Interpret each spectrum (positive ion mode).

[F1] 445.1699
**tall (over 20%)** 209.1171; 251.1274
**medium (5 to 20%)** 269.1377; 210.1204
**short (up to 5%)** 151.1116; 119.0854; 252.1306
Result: Likely formula C20H28O11 ([M+H]+, ion C20H29O11+). Retention time: 270 s.
Chance of each structure for C20H28O11 [M+H]+: CCCCCc1oc(CCC(=O)OC2OC(C(=O)O)C(O)C(O)C2O)c(C(=O)O)c1C (in silico), p=0.11; something else, p=0.89
Peak formulas, by exact mass: 209.1171: C12H17O3+; 251.1274: C14H19O4+; 269.1377: C14H21O5+

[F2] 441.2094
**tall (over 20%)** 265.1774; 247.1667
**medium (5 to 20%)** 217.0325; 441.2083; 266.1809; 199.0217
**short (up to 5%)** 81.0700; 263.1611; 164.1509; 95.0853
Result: Likely formula C20H34O9 ([M+Na]+, ion C20H34NaO9+). Retention time: 276 s.
Peak formulas, by exact mass: 81.0700: C6H9+; 199.0217: C6H8NaO6+; 217.0325: C6H10NaO7+; 247.1667: C14H24NaO2+; 265.1774: C14H26NaO3+; 441.2083: precursor

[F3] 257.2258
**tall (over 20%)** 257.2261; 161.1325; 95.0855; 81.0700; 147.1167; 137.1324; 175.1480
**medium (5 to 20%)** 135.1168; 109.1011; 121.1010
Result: Ion formula C19H29+; adduct and structure open. Retention time: 270 s.
Peak formulas, by exact mass: 81.0700: C6H9+; 95.0855: C7H11+; 109.1011: C8H13+; 121.1010: C9H13+; 135.1168: C10H15+; 137.1324: C10H17+; 147.1167: C11H15+; 161.1325: C12H17+; 175.1480: C13H19+; 257.2261: precursor

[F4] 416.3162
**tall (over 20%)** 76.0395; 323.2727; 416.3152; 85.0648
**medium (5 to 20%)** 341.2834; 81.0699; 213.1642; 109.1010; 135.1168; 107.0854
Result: Ion formula C26H42NO3+; adduct and structure open. Likely class: Steroids and steroid derivatives. Retention time: 301 s.
Peak formulas, by exact mass: 76.0395: C2H6NO2+; 81.0699: C6H9+; 85.0648: C5H9O+; 107.0854: C8H11+; 109.1010: C8H13+; 135.1168: C10H15+; 213.1642: C16H21+; 323.2727: C24H35+; 341.2834: C24H37O+; 416.3152: precursor

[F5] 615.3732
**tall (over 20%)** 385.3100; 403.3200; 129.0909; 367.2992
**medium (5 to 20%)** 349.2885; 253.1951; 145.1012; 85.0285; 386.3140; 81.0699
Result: Likely formula C32H54O11 ([M+H]+, ion C32H55O11+). Likely class: Steroids and steroid derivatives. Retention time: 269 s.
Peak formulas, by exact mass: 81.0699: C6H9+; 85.0285: C4H5O2+; 129.0909: C7H13O2+; 145.1012: C11H13+; 253.1951: C19H25+; 385.3100: C26H41O2+; 403.3200: C26H43O3+

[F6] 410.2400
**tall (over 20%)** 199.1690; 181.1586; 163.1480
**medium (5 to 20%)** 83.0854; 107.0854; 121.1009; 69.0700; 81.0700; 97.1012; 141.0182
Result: Likely formula C18H32O9 ([M+NH4]+, ion C18H36NO9+). Retention time: 262 s.
Peak formulas, by exact mass: 69.0700: C5H9+; 81.0700: C6H9+; 83.0854: C6H11+; 97.1012: C7H13+; 107.0854: C8H11+; 121.1009: C9H13+; 141.0182: C6H5O4+; 163.1480: C12H19+; 181.1586: C12H21O+; 199.1690: C12H23O2+

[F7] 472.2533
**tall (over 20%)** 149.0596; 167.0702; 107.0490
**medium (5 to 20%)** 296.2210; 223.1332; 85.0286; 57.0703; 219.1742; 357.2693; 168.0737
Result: Likely formula C23H34O9 ([M+NH4]+, ion C23H38NO9+). Retention time: 297 s.
Chance of each structure for C23H34O9 [M+NH4]+: CC(C)(C)c1cc(CCC(=O)OC2OC(C(=O)O)C(O)C(O)C2O)cc(C(C)(C)C)c1O (in silico), p=0.19; something else, p=0.81
Peak formulas, by exact mass: 57.0703: C4H9+; 85.0286: C4H5O2+; 107.0490: C7H7O+; 149.0596: C9H9O2+; 167.0702: C9H11O3+; 219.1742: C15H23O+; 223.1332: C13H19O3+; 296.2210: C17H30NO3+

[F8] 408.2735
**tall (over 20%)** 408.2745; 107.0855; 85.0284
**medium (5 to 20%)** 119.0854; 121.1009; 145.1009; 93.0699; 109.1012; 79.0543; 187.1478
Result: Lipid: CAR 16:4;O (C23H37NO5, [M+H]+). Only the carbons, unsaturation and extra oxygens of the chain are known. Retention time: 293 s.
Peak formulas, by exact mass: 79.0543: C6H7+; 85.0284: C4H5O2+; 93.0699: C7H9+; 107.0855: C8H11+; 109.1012: C8H13+; 119.0854: C9H11+; 121.1009: C9H13+; 145.1009: C11H13+; 187.1478: C14H19+; 408.2745: precursor

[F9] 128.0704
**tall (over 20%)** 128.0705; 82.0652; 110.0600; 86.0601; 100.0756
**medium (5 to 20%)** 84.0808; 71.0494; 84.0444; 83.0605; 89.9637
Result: Ion formula C6H10NO2+; adduct and structure open. Retention time: 277 s.
Peak formulas, by exact mass: 71.0494: C4H7O+; 82.0652: C5H8N+; 84.0444: C4H6NO+; 84.0808: C5H10N+; 86.0601: C4H8NO+; 100.0756: C5H10NO+; 110.0600: C6H8NO+; 128.0705: precursor

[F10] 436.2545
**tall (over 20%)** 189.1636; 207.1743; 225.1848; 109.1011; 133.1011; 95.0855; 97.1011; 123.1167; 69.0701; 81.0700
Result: Likely formula C20H34O9 ([M+NH4]+, ion C20H38NO9+). Retention time: 264 s.
Peak formulas, by exact mass: 69.0701: C5H9+; 81.0700: C6H9+; 95.0855: C7H11+; 97.1011: C7H13+; 109.1011: C8H13+; 123.1167: C9H15+; 133.1011: C10H13+; 189.1636: C14H21+; 207.1743: C14H23O+; 225.1848: C14H25O2+

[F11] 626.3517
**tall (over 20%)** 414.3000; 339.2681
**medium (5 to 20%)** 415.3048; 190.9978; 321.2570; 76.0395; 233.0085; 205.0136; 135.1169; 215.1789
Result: Likely formula C32H51NO11 ([M+H]+, ion C32H52NO11+). Likely class: Steroids and steroid derivatives. Retention time: 275 s.
Chance of each structure for C32H51NO11 [M+H]+: Glycochenodeoxycholic acid 3-glucuronide, CC(CCC(=O)NCC(=O)O)C1CCC2C3C(O)CC4CC(OC5OC(C(=O)O)C(O)C(O)C5O)CCC4(C)C3CCC12C, p=0.17; CC(CCC(=O)NCC(=O)O)C1CCC2C3CCC4CC(OC5OC(C(=O)O)C(O)C(O)C5O)CCC4(C)C3CC(O)C12C (in silico), p=0.12; something else, p=0.71
Peak formulas, by exact mass: 76.0395: C2H6NO2+; 135.1169: C10H15+; 215.1789: C16H23+; 321.2570: C24H33+; 339.2681: C24H35O+; 414.3000: C26H40NO3+

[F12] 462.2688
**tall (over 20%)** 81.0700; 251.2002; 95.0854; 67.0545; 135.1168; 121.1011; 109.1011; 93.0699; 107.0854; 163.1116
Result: Likely formula C22H36O9 ([M+NH4]+, ion C22H40NO9+). Retention time: 286 s.
Peak formulas, by exact mass: 67.0545: C5H7+; 81.0700: C6H9+; 93.0699: C7H9+; 95.0854: C7H11+; 107.0854: C8H11+; 109.1011: C8H13+; 121.1011: C9H13+; 135.1168: C10H15+; 163.1116: C11H15O+; 251.2002: C16H27O2+

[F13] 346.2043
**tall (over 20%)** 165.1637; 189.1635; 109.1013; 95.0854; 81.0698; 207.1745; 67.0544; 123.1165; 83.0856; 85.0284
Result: Ion formula C17H32NO4S+; adduct and structure open. Retention time: 300 s.
Peak formulas, by exact mass: 67.0544: C5H7+; 81.0698: C6H9+; 83.0856: C6H11+; 85.0284: C4H5O2+; 95.0854: C7H11+; 109.1013: C8H13+; 123.1165: C9H15+; 165.1637: C12H21+; 189.1635: C14H21+; 207.1745: C14H23O+

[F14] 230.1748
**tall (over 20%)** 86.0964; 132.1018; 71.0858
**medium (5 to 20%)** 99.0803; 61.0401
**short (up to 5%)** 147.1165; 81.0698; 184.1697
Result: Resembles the [M+H]+ spectrum of Leu-C7:0 (CCCCCCC(=O)NC(CC(C)C)C(=O)O, m/z 244.1907); the precursor differs by -CH2. Likely C12H23NO3, observed as [M+H]+. Likely change: one CH2 fewer (demethylated form or lower homolog). Retention time: 263 s.
Peak formulas, by exact mass: 71.0858: C5H11+; 81.0698: C6H9+; 86.0964: C5H12N+; 99.0803: C6H11O+; 132.1018: C6H14NO2+; 184.1697: C11H22NO+

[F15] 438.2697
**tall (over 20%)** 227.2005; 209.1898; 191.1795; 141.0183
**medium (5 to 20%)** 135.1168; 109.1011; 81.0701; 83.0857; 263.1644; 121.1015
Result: Likely formula C20H36O9 ([M+NH4]+, ion C20H40NO9+). Likely class: Fatty Acyls. Retention time: 286 s.
Peak formulas, by exact mass: 81.0701: C6H9+; 83.0857: C6H11+; 109.1011: C8H13+; 121.1015: C9H13+; 135.1168: C10H15+; 141.0183: C6H5O4+; 191.1795: C14H23+; 209.1898: C14H25O+; 227.2005: C14H27O2+

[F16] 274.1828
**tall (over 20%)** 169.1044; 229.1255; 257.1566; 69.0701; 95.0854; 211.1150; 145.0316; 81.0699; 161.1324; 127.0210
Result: Ion formula C14H28NO2S+; adduct and structure open. Retention time: 267 s.
Peak formulas, by exact mass: 69.0701: C5H9+; 81.0699: C6H9+; 95.0854: C7H11+; 127.0210: C6H7OS+; 145.0316: C6H9O2S+; 161.1324: C12H17+; 169.1044: C10H17S+; 211.1150: C12H19OS+; 229.1255: C12H21O2S+; 257.1566: C14H25O2S+

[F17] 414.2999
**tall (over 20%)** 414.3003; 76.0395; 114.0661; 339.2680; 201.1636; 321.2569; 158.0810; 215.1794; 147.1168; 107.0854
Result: Ion formula C26H40NO3+; adduct and structure open. Likely class: Steroids and steroid derivatives. Possibly formed in the source. Retention time: 272 s.
Peak formulas, by exact mass: 76.0395: C2H6NO2+; 107.0854: C8H11+; 147.1168: C11H15+; 158.0810: C7H12NO3+; 201.1636: C15H21+; 215.1794: C16H23+; 321.2569: C24H33+; 339.2680: C24H35O+; 414.3003: precursor

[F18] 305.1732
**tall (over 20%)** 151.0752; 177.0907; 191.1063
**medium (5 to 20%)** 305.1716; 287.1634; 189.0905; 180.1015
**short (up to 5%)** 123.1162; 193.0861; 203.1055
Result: Ion formula C18H25O4+; adduct and structure open. Retention time: 300 s.
Peak formulas, by exact mass: 123.1162: C9H15+; 151.0752: C9H11O2+; 177.0907: C11H13O2+; 189.0905: C12H13O2+; 191.1063: C12H15O2+; 193.0861: C11H13O3+; 287.1634: C18H23O3+; 305.1716: precursor

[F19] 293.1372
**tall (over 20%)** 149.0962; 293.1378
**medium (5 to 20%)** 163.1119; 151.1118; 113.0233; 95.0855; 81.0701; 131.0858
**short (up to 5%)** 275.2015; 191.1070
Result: Tentative composition C16H21O5+. Retention time: 282 s.
Peak formulas, by exact mass: 81.0701: C6H9+; 95.0855: C7H11+; 113.0233: C5H5O3+; 131.0858: C10H11+; 149.0962: C10H13O+; 151.1118: C10H15O+; 163.1119: C11H15O+; 293.1378: precursor

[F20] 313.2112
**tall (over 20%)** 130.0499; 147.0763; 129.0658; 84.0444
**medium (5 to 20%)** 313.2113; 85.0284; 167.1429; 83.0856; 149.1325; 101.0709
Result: Ion formula C16H29N2O4+; adduct and structure open. Likely class: Carboxylic acids and derivatives. Retention time: 273 s.
Peak formulas, by exact mass: 83.0856: C6H11+; 84.0444: C4H6NO+; 85.0284: C4H5O2+; 101.0709: C4H9N2O+; 129.0658: C5H9N2O2+; 130.0499: C5H8NO3+; 147.0763: C5H11N2O3+; 149.1325: C11H17+; 167.1429: C11H19O+; 313.2113: precursor

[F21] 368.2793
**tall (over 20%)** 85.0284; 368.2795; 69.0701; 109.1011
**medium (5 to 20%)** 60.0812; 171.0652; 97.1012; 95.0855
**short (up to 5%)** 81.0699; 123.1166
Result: Ion formula C21H38NO4+; adduct and structure open. Likely class: Fatty Acyls. Retention time: 303 s.
Peak formulas, by exact mass: 60.0812: C3H10N+; 69.0701: C5H9+; 81.0699: C6H9+; 85.0284: C4H5O2+; 95.0855: C7H11+; 97.1012: C7H13+; 109.1011: C8H13+; 123.1166: C9H15+; 171.0652: C8H11O4+; 368.2795: precursor

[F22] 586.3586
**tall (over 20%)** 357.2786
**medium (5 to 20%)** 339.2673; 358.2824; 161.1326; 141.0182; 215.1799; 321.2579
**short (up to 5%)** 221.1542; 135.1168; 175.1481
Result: Likely formula C30H48O10 ([M+NH4]+, ion C30H52NO10+). Likely class: Steroids and steroid derivatives. Retention time: 298 s.
Chance of each structure for C30H48O10 [M+NH4]+: CC(CCC(=O)O)C1CCC2C3C(O)CC4CC(OC5OC(C(=O)O)C(O)C(O)C5O)CCC4(C)C3CCC12C, p=0.14; chenodeoxycholoyl-24-O-(beta-glucuronate), CC(CCC(=O)OC1OC(C(=O)O)C(O)C(O)C1O)C1CCC2C3C(O)CC4CC(O)CCC4(C)C3CCC12C, p=0.11; hyodeoxycholate 6-O-(beta-glucuronate), CC(CCC(=O)O)C1CCC2C3CC(OC4OC(C(=O)O)C(O)C(O)C4O)C4CC(O)CCC4(C)C3CCC12C, p=0.06; deoxycholic acid 3-glucuronide, CC(CCC(=O)O)C1CCC2C3CCC4CC(OC5OC(C(=O)O)C(O)C(O)C5O)CCC4(C)C3CC(O)C12C, p=0.05; something else, p=0.64
Peak formulas, by exact mass: 135.1168: C10H15+; 141.0182: C6H5O4+; 161.1326: C12H17+; 175.1481: C13H19+; 215.1799: C16H23+; 221.1542: C14H21O2+; 321.2579: C24H33+; 357.2786: C24H37O2+

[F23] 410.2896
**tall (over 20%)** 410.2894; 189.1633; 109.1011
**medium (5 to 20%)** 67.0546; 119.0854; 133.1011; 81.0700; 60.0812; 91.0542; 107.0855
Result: Ion formula C23H40NO5+; adduct and structure open. Retention time: 302 s.
Peak formulas, by exact mass: 60.0812: C3H10N+; 67.0546: C5H7+; 81.0700: C6H9+; 91.0542: C7H7+; 107.0855: C8H11+; 109.1011: C8H13+; 119.0854: C9H11+; 133.1011: C10H13+; 189.1633: C14H21+; 410.2894: precursor

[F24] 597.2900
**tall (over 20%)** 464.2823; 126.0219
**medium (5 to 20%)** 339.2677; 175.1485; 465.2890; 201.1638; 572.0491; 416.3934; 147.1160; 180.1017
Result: No annotation. Retention time: 294 s.

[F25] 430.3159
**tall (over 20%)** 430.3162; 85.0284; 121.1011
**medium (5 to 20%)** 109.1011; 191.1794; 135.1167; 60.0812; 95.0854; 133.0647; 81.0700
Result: acylcarnitine; CAR 16:1;O2; C23H43NO6; [M+H]+. Retention time: 287 s.
Peak formulas, by exact mass: 60.0812: C3H10N+; 81.0700: C6H9+; 85.0284: C4H5O2+; 95.0854: C7H11+; 109.1011: C8H13+; 121.1011: C9H13+; 133.0647: C9H9O+; 135.1167: C10H15+; 191.1794: C14H23+; 430.3162: precursor

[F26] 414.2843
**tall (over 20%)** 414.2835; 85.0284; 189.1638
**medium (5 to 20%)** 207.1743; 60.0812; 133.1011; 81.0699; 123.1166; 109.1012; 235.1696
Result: Fragments are those of a acylcarnitine. Mass fits CAR 15:2;O2, C22H39NO6, as [M+H]+. Retention time: 294 s.
Peak formulas, by exact mass: 60.0812: C3H10N+; 81.0699: C6H9+; 85.0284: C4H5O2+; 109.1012: C8H13+; 123.1166: C9H15+; 133.1011: C10H13+; 189.1638: C14H21+; 207.1743: C14H23O+; 235.1696: C15H23O2+; 414.2835: precursor

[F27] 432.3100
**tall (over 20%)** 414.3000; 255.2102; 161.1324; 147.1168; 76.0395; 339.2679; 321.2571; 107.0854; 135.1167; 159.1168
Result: Ion formula C26H42NO4+; adduct and structure open. Likely class: Steroids and steroid derivatives. Retention time: 272 s.
Peak formulas, by exact mass: 76.0395: C2H6NO2+; 107.0854: C8H11+; 135.1167: C10H15+; 147.1168: C11H15+; 159.1168: C12H15+; 161.1324: C12H17+; 255.2102: C19H27+; 321.2571: C24H33+; 339.2679: C24H35O+; 414.3000: C26H40NO3+

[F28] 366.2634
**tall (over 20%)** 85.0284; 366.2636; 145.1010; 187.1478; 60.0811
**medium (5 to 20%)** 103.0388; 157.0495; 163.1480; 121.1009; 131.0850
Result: acylcarnitine; CAR 14:3; C21H35NO4; [M+H]+. Retention time: 295 s.
Peak formulas, by exact mass: 60.0811: C3H10N+; 85.0284: C4H5O2+; 103.0388: C4H7O3+; 121.1009: C9H13+; 131.0850: C10H11+; 145.1010: C11H13+; 157.0495: C7H9O4+; 163.1480: C12H19+; 187.1478: C14H19+; 366.2636: precursor

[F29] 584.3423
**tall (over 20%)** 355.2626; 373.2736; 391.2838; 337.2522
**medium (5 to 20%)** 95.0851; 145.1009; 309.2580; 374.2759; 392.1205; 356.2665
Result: Likely formula C30H46O10 ([M+NH4]+, ion C30H50NO10+). Likely class: Steroids and steroid derivatives. Retention time: 279 s.
Peak formulas, by exact mass: 95.0851: C7H11+; 145.1009: C11H13+; 309.2580: C23H33+; 355.2626: C24H35O2+; 373.2736: C24H37O3+; 391.2838: C24H39O4+

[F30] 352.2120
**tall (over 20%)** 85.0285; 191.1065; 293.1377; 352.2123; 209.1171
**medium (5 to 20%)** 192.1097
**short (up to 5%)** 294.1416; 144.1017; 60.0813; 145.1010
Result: Ion formula C19H30NO5+; adduct and structure open. Retention time: 265 s.
Peak formulas, by exact mass: 60.0813: C3H10N+; 85.0285: C4H5O2+; 144.1017: C7H14NO2+; 191.1065: C12H15O2+; 209.1171: C12H17O3+; 293.1377: C16H21O5+; 352.2123: precursor

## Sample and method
Species: Homo sapiens
Instrument: Q Exactive
Preparation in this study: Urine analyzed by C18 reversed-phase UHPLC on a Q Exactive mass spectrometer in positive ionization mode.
Method: C18 RP-UHPLC positive mode, Q Exactive
Material: urine
Clinical group: type 1 diabetes
Project: SEED Grants - - Urine
Keywords: GNPS, Urine, SEED Grants, Metabolomics
